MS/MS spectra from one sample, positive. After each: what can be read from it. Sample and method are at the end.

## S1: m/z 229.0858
159.044 999 C10H7O2+
149.060 731 C9H9O2+
105.033 611 C7H5O+
150.063 138
211.075 125 C14H11O2+
197.012 118
183.080 113 C13H11O+
131.049 84 C9H7O+
163.028 83
229.086 77 C14H13O3+ (precursor)
201.091 53 C13H13O2+
95.049 46 C6H7O+
160.047 46
147.044 46 C9H7O2+
207.054 44
106.037 35
215.022 33
Annotation?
Ion formula C14H13O3+; adduct and structure open. Confidence 1.00. Observed at 2.5 min.

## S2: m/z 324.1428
229.086 999 C14H13O3+
159.044 815 C10H7O2+
201.091 479 C13H13O2+
183.080 267 C13H11O+
141.091 162 C8H13O2+
149.023 141 C8H5O3+
95.085 94 C7H11+
113.096 90 C7H13O+
211.075 76 C14H11O2+
230.089 76
247.096 51 C14H15O4+
160.047 45
147.044 44 C9H7O2+
289.107 37
202.094 36
Best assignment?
Likely formula C16H18O6 ([M+NH4]+, ion C16H22NO6+). Confidence 0.92. Observed at 2.5 min.

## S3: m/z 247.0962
159.044 999 C10H7O2+
201.091 251 C13H13O2+
183.080 192 C13H11O+
229.086 84 C14H13O3+
147.044 52 C9H7O2+
131.049 51 C9H7O+
160.047 50
What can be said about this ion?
Likely formula C14H14O4 ([M+H]+, ion C14H15O4+). Confidence 0.93. Observed at 2.5 min.

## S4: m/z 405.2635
369.243 999 C24H33O3+
351.232 815 C24H31O2+
387.254 578 C24H35O4+
107.085 324 C8H11+
95.086 286 C7H11+
146.027 280
147.117 259 C11H15+
119.085 250 C9H11+
145.101 237 C11H13+
333.221 224 C24H29O+
159.117 220 C12H15+
109.101 207 C8H13+
215.179 206 C16H23+
121.101 204 C9H13+
93.070 202 C7H9+
81.070 201 C6H9+
101.060 200 C5H9O2+
105.070 198 C8H9+
What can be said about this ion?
Ion formula C24H37O5+; adduct and structure open. Confidence 1.00. Observed at 2.6 min.

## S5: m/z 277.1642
125.096 999 C8H13O+
97.101 655 C7H13+
203.128 537
259.154 429 C13H23O5+
189.112 301 C9H17O4+
107.085 266 C8H11+
135.080 204 C9H11O+
153.091 195
227.128 181
83.086 175 C6H11+
55.055 128 C4H7+
171.101 107 C9H15O3+
67.055 88 C5H7+
93.070 80 C7H9+
157.122 75 C9H17O2+
81.070 73 C6H9+
79.054 69 C6H7+
245.138 62
Which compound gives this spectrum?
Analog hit: Azelaic acid | O=C(O)CCCCCCCC(=O)O | [M+H]+ | delta +88.0524 | +C4H8O2. Formula C13H24O6, [M+H]+. The link is tentative. Observed at 2.7 min.

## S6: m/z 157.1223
97.101 999 C7H13+
55.055 585 C4H7+
125.096 450 C8H13O+
83.086 450 C6H11+
69.070 174 C5H9+
107.085 118 C8H11+
81.070 108 C6H9+
69.034 83 C4H5O+
67.055 80 C5H7+
79.054 62 C6H7+
125.002 50
55.018 50 C3H3O+
56.965 44
97.065 41
83.049 41 C5H7O+
93.070 39 C7H9+
157.122 39 C9H17O2+ (precursor)
74.931 37
Identity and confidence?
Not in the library, but it fragments like Azelaic acid (O=C(O)CCCCCCCC(=O)O) offset by -31.9898 = -O2. So [M+H]+ of C9H16O2. Reads as two oxygens fewer. The link is tentative. Observed at 2.7 min.

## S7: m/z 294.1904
259.154 999 C13H23O5+
125.096 818 C8H13O+
203.128 807 C10H19O4+
97.101 459 C7H13+
189.112 286 C9H17O4+
227.128 280 C12H19O4+
107.085 202 C8H11+
135.080 199 C9H11O+
153.091 199 C9H13O2+
83.086 110 C6H11+
245.138 103 C12H21O5+
171.102 102
157.122 74 C9H17O2+
55.055 70 C4H7+
93.070 66 C7H9+
260.157 64
67.054 59 C5H7+
81.070 47 C6H9+
Which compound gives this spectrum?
Likely formula C13H24O6 ([M+NH4]+, ion C13H28NO6+). Confidence 0.99. Observed at 2.7 min.
Chance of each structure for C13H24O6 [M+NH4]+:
- 9-O-(2,3-dihydroxypropyl) 1-O-methyl nonanedioate, COC(=O)CCCCCCCC(=O)OCC(O)CO (in silico) 0.09
- COC(=O)CCCCCCCC(=O)OC(CO)CO (in silico) 0.03
- none of these 0.88

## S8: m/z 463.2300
107.049 999 C7H7O+
125.096 563 C8H13O+
107.085 527 C8H11+
83.049 479 C5H7O+
95.049 479 C6H7O+
133.101 457 C10H13+
81.070 409 C6H9+
93.070 388 C7H9+
95.085 380 C7H11+
99.044 369 C5H7O2+
187.112 355 C13H15O+
259.098 338
121.101 326 C9H13+
143.107 326 C8H15O2+
123.080 325 C8H11O+
183.117 324 C14H15+
131.049 317 C9H7O+
109.101 306 C8H13+
What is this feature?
Likely formula C25H34O8 ([M+H]+, ion C25H35O8+). Confidence 0.78. Observed at 2.7 min.

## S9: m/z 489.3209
107.086 999 C8H11+
125.096 925 C8H13O+
95.085 891 C7H11+
81.070 840 C6H9+
159.117 799 C12H15+
135.080 763 C9H11O+
109.101 735 C8H13+
123.080 726 C8H11O+
93.070 684 C7H9+
145.101 680 C11H13+
453.301 635 C29H41O4+
161.096 605 C11H13O+
119.085 596 C9H11+
201.128 592 C14H17O+
111.081 591 C7H11O+
121.101 582 C9H13+
173.133 567 C13H17+
133.101 565 C10H13+
Which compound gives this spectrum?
Ion formula C29H45O6+; adduct and structure open. Confidence 0.99. Observed at 2.8 min.

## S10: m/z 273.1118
209.096 999 C15H13O+
227.107 959 C15H15O2+
185.060 887 C12H9O2+
181.101 444 C14H13+
157.065 384 C11H9O+
255.101 324 C16H15O3+
159.044 317 C10H7O2+
81.070 289 C6H9+
231.115 240
171.081 230 C12H11O+
95.086 225 C7H11+
107.085 203 C8H11+
143.049 199 C10H7O+
237.091 194 C16H13O2+
173.060 189 C11H9O2+
222.109 186
147.044 166 C9H7O2+
133.029 163 C8H5O2+
Best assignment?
Likely formula C16H16O4 ([M+H]+, ion C16H17O4+). Confidence 0.84. Observed at 2.9 min.

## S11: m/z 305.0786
305.079 999 C14H18KO5+ (precursor)
95.086 107 C7H11+
81.070 93 C6H9+
93.070 79 C7H9+
107.086 76 C8H11+
119.085 62 C9H11+
121.101 59 C9H13+
109.101 58 C8H13+
135.081 57 C9H11O+
109.065 57 C7H9O+
135.117 55 C10H15+
133.102 54 C10H13+
147.117 51 C11H15+
69.070 49 C5H9+
287.164 42
145.101 42 C11H13+
149.096 40 C10H13O+
105.070 39 C8H9+
What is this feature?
Precursor ion composition C14H18KO5+; no structure assigned. Observed at 3.2 min.

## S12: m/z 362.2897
71.049 999 C4H7O+
125.096 824 C8H13O+
81.070 558 C6H9+
173.117 541 C9H17O3+
227.164 537
155.143 441 C10H19O+
107.085 329 C8H11+
67.055 324 C5H7+
277.216 266 C18H29O2+
95.086 260 C7H11+
109.101 253 C8H13+
97.101 243 C7H13+
195.138 237 C12H19O2+
135.117 221 C10H15+
155.107 210 C9H15O2+
159.117 203 C12H15+
149.133 201 C11H17+
93.070 201 C7H9+
What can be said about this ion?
Likely formula C19H36O5 ([M+NH4]+, ion C19H40NO5+). Class: Fatty Acyls. Confidence 0.97. Observed at 3.5 min.

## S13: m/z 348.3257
348.326 999 C23H42NO+ (precursor)
119.086 382 C9H11+
91.054 375 C7H7+
256.263 208 C16H34NO+
58.066 139 C3H8N+
198.185 61 C12H24NO+
228.232 51 C14H30NO+
120.089 38
235.169 36
81.070 32 C6H9+
95.086 30 C7H11+
267.195 27
133.101 25 C10H13+
107.086 21 C8H11+
93.070 21 C7H9+
109.101 21 C8H13+
149.096 20 C10H13O+
121.101 19 C9H13+
What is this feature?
Ion formula C23H42NO+; adduct and structure open. Confidence 0.99. Observed at 3.5 min.

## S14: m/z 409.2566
409.259 999 C23H37O6+ (precursor)
95.086 202 C7H11+
81.070 181 C6H9+
107.085 180 C8H11+
93.070 145 C7H9+
125.096 136 C8H13O+
121.101 135 C9H13+
109.101 134 C8H13+
133.101 119 C10H13+
99.044 115 C5H7O2+
119.085 115 C9H11+
145.101 108 C11H13+
105.070 96 C8H9+
109.065 95 C7H9O+
355.264 95
147.117 94 C11H15+
149.096 87 C10H13O+
99.081 87 C6H11O+
What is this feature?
Best formula C23H36O6 as [M+H]+; not identified further. Observed at 3.5 min.

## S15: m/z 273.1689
227.128 999 C12H19O4+
191.107 749 C12H15O2+
181.122 709 C11H17O2+
163.112 588 C11H15O+
111.044 513 C6H7O2+
153.127 371 C10H17O+
209.117 297 C12H17O3+
109.101 167 C8H13+
135.117 163 C10H15+
145.101 135 C11H13+
173.096 130 C12H13O+
67.055 126 C5H7+
111.080 114 C7H11O+
121.101 107 C9H13+
83.049 101 C5H7O+
241.143 99 C13H21O4+
93.070 73 C7H9+
147.117 73 C11H15+
Annotation?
Likely formula C14H24O5 ([M+H]+, ion C14H25O5+). Confidence 1.00. Observed at 3.6 min.

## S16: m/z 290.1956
227.128 999 C12H19O4+
191.107 498 C12H15O2+
241.143 425
181.122 363 C11H17O2+
163.112 288 C11H15O+
209.117 236 C12H17O3+
111.044 203 C6H7O2+
153.127 173 C10H17O+
109.101 100 C8H13+
135.117 79 C10H15+
145.101 67 C11H13+
173.096 66 C12H13O+
121.101 65 C9H13+
67.055 65
228.131 52
81.070 50
147.117 50 C11H15+
93.070 47 C7H9+
Identity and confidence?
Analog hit: 4-Oxododecanedioic acid | O=C(O)CCCCCCCC(=O)CCC(=O)O | [M+NH4]+ | delta +28.0313 | +C2H4. Likely C14H24O5, observed as [M+NH4]+. Treat the relationship as a lead only. Observed at 3.6 min.

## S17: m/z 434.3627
416.353 999 C27H46NO2+
399.326 646 C27H43O2+
95.086 219 C7H11+
109.101 196 C8H13+
434.363 191 C27H48NO3+ (precursor)
81.070 187 C6H9+
135.117 179 C10H15+
147.117 153 C11H15+
149.133 149 C11H17+
121.101 144 C9H13+
107.086 143 C8H11+
161.133 142 C12H17+
215.180 134 C16H23+
417.356 130
175.148 111 C13H19+
133.101 106 C10H13+
163.148 103 C12H19+
119.086 101 C9H11+
Identity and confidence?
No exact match. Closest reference: 3-hydroxy-5-cholestenoic acid, CC(CCCC(C)C1CCC2C3CC=C4CC(O)CCC4(C)C3CCC12C)C(=O)O ([M+H]+ 417.3363), shifted by +17.0265 (+H3N). That gives C27H48NO3+. Likely change: ammonia added, most simply the ammonium adduct of the same compound. The link is tentative. Observed at 3.6 min.

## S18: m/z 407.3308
137.133 999 C10H17+
95.086 680 C7H11+
407.331 632 C29H43O+ (precursor)
269.190 556 C19H25O+
211.148 466 C16H19+
107.086 451 C8H11+
81.070 423 C6H9+
135.117 323 C10H15+
389.320 320 C29H41+
121.101 319 C9H13+
251.180 315 C19H23+
153.127 308 C10H17O+
109.101 300 C8H13+
157.101 290 C12H13+
93.070 264 C7H9+
163.148 253 C12H19+
197.132 218 C15H17+
69.070 214 C5H9+
Which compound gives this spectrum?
Ion formula C29H43O+; adduct and structure open. Class: Steroids and steroid derivatives. Confidence 0.96. Observed at 3.7 min.

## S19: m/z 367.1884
180.990 999 C4H6O6P+
152.995 225 C3H6O5P+
162.979 204 C4H4O5P+
237.052 112 C8H14O6P+
199.000 55 C4H8O7P+
255.063 50 C8H16O7P+
134.984 34
275.200 33
Identity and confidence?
Likely formula C16H31O7P ([M+H]+, ion C16H32O7P+). Confidence 0.94. Observed at 3.8 min.
Chance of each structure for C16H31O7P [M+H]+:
- CCCCOC(=O)CC(C(=O)O)P(=O)(OCCCC)OCCCC (in silico) 0.07
- CCCCOC(=O)CC(C(=O)OCCCC)P(=O)(OCC)OCC (in silico) 0.05
- none of these 0.88

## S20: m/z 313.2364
295.226 999 C18H31O3+
277.215 702 C18H29O2+
81.070 430 C6H9+
95.085 353 C7H11+
109.101 328 C8H13+
67.055 305 C5H7+
93.070 283 C7H9+
107.085 282 C8H11+
133.101 274 C10H13+
165.127 260 C11H17O+
83.086 248 C6H11+
125.096 246 C8H13O+
69.070 239 C5H9+
121.101 223 C9H13+
151.112 207 C10H15O+
97.101 200 C7H13+
119.085 189 C9H11+
111.080 182 C7H11O+
Identity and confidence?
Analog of FA 18:3;O; mass difference +18.0106, +H2O. Ion formula C18H33O4+. The scaffold is a hypothesis. Observed at 3.9 min.

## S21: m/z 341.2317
87.044 999
95.086 972 C7H11+
81.070 840 C6H9+
291.195 839
107.086 670 C8H11+
109.101 605 C8H13+
99.080 590 C6H11O+
93.070 583 C7H9+
121.101 538 C9H13+
71.086 529 C5H11+
83.086 515 C6H11+
67.054 498 C5H7+
125.096 463 C8H13O+
123.080 393
119.085 383 C9H11+
135.117 381 C10H15+
111.080 374 C7H11O+
85.065 367 C5H9O+
Annotation?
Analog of FA 18:2;O; mass difference +43.9898, +CO2. So [M+H]+ of C19H32O5. The formula is firmer than the structure. Observed at 4.0 min.

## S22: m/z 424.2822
252.268 999 C17H34N+
270.279 462 C17H36NO+
424.281 272 C20H43NO6P+ (precursor)
406.271 214 C20H41NO5P+
95.086 108 C7H11+
84.081 99 C5H10N+
81.070 86 C6H9+
253.271 68
155.010 66 C3H8O5P+
350.245 64 C17H37NO4P+
121.101 56
107.085 56
83.086 55 C6H11+
69.070 55 C5H9+
109.101 54
93.070 46
145.101 43
119.085 41
What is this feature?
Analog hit: LPE O-16:1 | [M+H]+ | delta -14.0157 | -CH2. Ion C20H43NO6P+, neutral C20H42NO6P. The scaffold is a hypothesis. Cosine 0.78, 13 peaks. Observed at 4.1 min.

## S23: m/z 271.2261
99.080 999 C6H11O+
271.228 966 C16H31O3+ (precursor)
71.086 910 C5H11+
69.070 895 C5H9+
81.070 843 C6H9+
95.085 843 C7H11+
83.086 758 C6H11+
97.101 741 C7H13+
57.070 717 C4H9+
85.065 695 C5H9O+
109.101 557 C8H13+
217.195 474
121.101 458 C9H13+
135.117 416 C10H15+
123.117 400 C9H15+
133.101 375
67.055 354 C5H7+
147.117 310
Identity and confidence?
Level 3: related to FA 14:1, with +C2H4O (+44.0262 Da). Ion C16H31O3+, neutral C16H30O3. The formula is firmer than the structure. Observed at 4.4 min.

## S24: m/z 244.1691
71.086 999 C5H11+
99.080 592 C6H11O+
244.170 383 C16H22NO+ (precursor)
146.097 338 C10H12N+
57.070 289 C4H9+
81.070 247 C6H9+
95.086 226 C7H11+
109.101 164 C8H13+
72.089 156
147.116 110 C11H15+
58.074 87
135.117 85 C10H15+
175.148 52 C13H19+
97.101 52 C7H13+
85.101 51 C6H13+
121.101 46 C9H13+
100.084 45
149.133 45 C11H17+
Best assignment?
Likely formula C16H21NO ([M+H]+, ion C16H22NO+). Confidence 0.94. Observed at 4.4 min.

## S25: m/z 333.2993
89.060 999
57.070 799 C4H9+
71.086 744 C5H11+
151.097 495 C6H15O4+
85.101 431 C6H13+
133.086 169
107.070 56 C4H11O3+
99.117 34
Best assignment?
Ion formula C19H41O4+; adduct and structure open. Confidence 1.00. Observed at 5.0 min.

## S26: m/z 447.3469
397.310 999 C27H41O2+
415.321 443 C27H43O3+
109.101 233 C8H13+
411.316 232
95.085 220 C7H11+
213.164 186 C16H21+
121.101 158 C9H13+
227.179 158 C17H23+
145.101 152 C11H13+
81.070 151 C6H9+
199.148 151 C15H19+
215.180 148 C16H23+
411.366 141
107.086 139 C8H11+
159.117 137 C12H15+
97.101 133 C7H13+
133.101 124 C10H13+
105.070 119 C8H9+
Annotation?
Ion formula C28H47O4+; adduct and structure open. Confidence 0.95. Observed at 5.2 min.

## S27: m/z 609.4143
161.132 999 C12H17+
127.112 880 C8H15O+
109.101 742 C8H13+
591.401 587 C38H55O5+
107.085 513 C8H11+
389.285 513 C28H37O+
105.070 387 C8H9+
119.085 379 C9H11+
407.299 370
147.117 369 C11H15+
95.086 356 C7H11+
609.414 323 C38H57O6+ (precursor)
125.096 317 C8H13O+
93.070 302 C7H9+
229.159 299 C16H21O+
71.050 290 C4H7O+
89.060 289
213.128 280 C15H17O+
Which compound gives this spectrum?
Ion formula C38H57O6+; adduct and structure open. Confidence 0.91. Observed at 5.2 min.

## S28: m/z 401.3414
95.085 999 C7H11+
149.133 833 C11H17+
135.117 779 C10H15+
109.101 764 C8H13+
81.070 733 C6H9+
401.342 663 C27H45O2+ (precursor)
121.101 601 C9H13+
163.148 486 C12H19+
123.117 370 C9H15+
107.085 369 C8H11+
93.070 293 C7H9+
177.164 256 C13H21+
237.185 249 C15H25O2+
189.164 202 C14H21+
73.029 189
203.179 187 C15H23+
67.055 174 C5H7+
83.086 169 C6H11+
Annotation?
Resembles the [M+H-H2O]+ spectrum of Lithocholic acid (CC(CCC(=O)O)C1CCC2C3CCC4CC(O)CCC4(C)C3CCC12C, m/z 359.2945); the precursor differs by +C3H6. Ion formula C27H45O2+. Treat the relationship as a lead only. Observed at 5.3 min.

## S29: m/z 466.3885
413.341 999 C28H45O2+
95.085 144 C7H11+
81.070 136 C6H9+
135.117 133 C10H15+
414.345 127
215.180 124 C16H23+
149.132 115 C11H17+
109.101 114 C8H13+
147.117 114 C11H15+
161.132 111 C12H17+
243.211 109 C18H27+
121.101 106 C9H13+
229.195 98 C17H25+
175.148 97 C13H19+
107.085 90 C8H11+
189.164 88 C14H21+
203.179 80 C15H23+
277.216 79 C18H29O2+
What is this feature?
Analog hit: ChenoDeoxyCholic acid | CC(CCC(=O)O)C1CCC2C3C(O)CC4CC(O)CCC4(C)C3CCC12C | [M+NH4]+ | delta +56.0626 | +C4H8. Likely C28H48O4, observed as [M+NH4]+. The scaffold is a hypothesis. Observed at 5.4 min.

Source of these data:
Source given for the study: environmental samples
Instrument: Q Exactive
Preparation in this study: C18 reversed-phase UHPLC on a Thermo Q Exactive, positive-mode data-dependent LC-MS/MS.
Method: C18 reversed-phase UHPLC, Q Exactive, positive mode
Data set: EMP 500 Metabolomics
MassIVE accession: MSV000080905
